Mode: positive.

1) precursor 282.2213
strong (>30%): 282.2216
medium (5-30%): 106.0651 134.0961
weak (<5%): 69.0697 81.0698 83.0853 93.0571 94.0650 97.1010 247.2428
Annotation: C20H28N+; most likely C20H27N as [M+H]+. No structure assigned. Estimated probability 0.98. Retention 1138 s.
Peak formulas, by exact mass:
- 282.2216: precursor
- 134.0961: C9H12N+
- 106.0651: C7H8N+
- 97.1010: C7H13+
- 94.0650: C6H8N+
- 93.0571: C6H7N+•
- 83.0853: C6H11+
- 81.0698: C6H9+
- 69.0697: C5H9+

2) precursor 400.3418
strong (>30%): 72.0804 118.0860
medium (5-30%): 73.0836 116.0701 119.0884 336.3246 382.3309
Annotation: The ion is C23H46NO4+. Estimated probability 1.00. Retention 1116 s.
Peak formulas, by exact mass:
- 382.3309: C23H44NO3+ (H2O lost)
- 336.3246: C22H42NO+ (CH2O2 + H2O lost)
- 118.0860: C5H12NO2+
- 116.0701: C5H10NO2+
- 72.0804: C4H10N+

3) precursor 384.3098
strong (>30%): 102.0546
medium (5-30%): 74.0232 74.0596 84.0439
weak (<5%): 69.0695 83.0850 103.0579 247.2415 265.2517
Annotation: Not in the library, but it fragments like 3-hydroxy-C12 homoserine lactone (CCCCCCCCCC(O)CC(=O)NC1CCOC1=O) offset by +84.0939 = +C6H12. So [M+H]+ of C22H41NO4. Suggests C6H12 more (longer chain). Retention 1103 s.
Peak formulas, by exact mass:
- 265.2517: C18H33O+
- 247.2415: C18H31+
- 102.0546: C4H8NO2+
- 84.0439: C4H6NO+
- 83.0850: C6H11+
- 74.0596: C3H8NO+
- 74.0232: C2H4NO2+
- 69.0695: C5H9+

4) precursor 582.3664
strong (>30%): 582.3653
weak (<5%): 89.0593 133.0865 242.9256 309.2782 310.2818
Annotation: No confident match or formula. Retention 1205 s.

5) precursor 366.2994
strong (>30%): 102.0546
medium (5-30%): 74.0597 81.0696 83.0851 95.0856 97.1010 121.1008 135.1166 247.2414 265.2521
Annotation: The ion is C22H40NO3+. Estimated probability 1.00. Retention 1104 s.
Peak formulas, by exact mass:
- 265.2521: C18H33O+
- 247.2414: C18H31+
- 135.1166: C10H15+
- 121.1008: C9H13+
- 102.0546: C4H8NO2+
- 97.1010: C7H13+
- 95.0856: C7H11+
- 83.0851: C6H11+
- 81.0696: C6H9+
- 74.0597: C3H8NO+

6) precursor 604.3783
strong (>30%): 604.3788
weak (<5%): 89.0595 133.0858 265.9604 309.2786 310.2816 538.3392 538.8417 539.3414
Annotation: Not annotated. Retention 1203 s.

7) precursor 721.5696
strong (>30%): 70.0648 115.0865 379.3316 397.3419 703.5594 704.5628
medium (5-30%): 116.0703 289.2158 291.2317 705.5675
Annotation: C42H77N2O7+; most likely C42H76N2O7 as [M+H]+. No structure assigned. Estimated probability 0.91. Retention 1215 s.
Peak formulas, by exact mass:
- 703.5594: C42H75N2O6+ (H2O lost)
- 397.3419: C23H45N2O3+
- 379.3316: C23H43N2O2+
- 291.2317: C19H31O2+
- 289.2158: C19H29O2+
- 116.0703: C5H10NO2+
- 115.0865: C5H11N2O+
- 70.0648: C4H8N+

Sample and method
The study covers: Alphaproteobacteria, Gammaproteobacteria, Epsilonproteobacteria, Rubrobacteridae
Acquired on: maXis
Study design: Sixty difficult-to-grow marine and terrestrial bacterial strains from four phyla were cultivated and their intracellular metabolomes profiled by LC-MS/MS. The aim was to compare metabolic potential across strains and phyla and pre-select promising producers of novel natural products. The design has one extract per strain and no treatment groups.
Run details: material: bacterial cells; method: C18 reversed phase, positive ESI, maXis QToF; extract: acetone extract of biomass
Dataset: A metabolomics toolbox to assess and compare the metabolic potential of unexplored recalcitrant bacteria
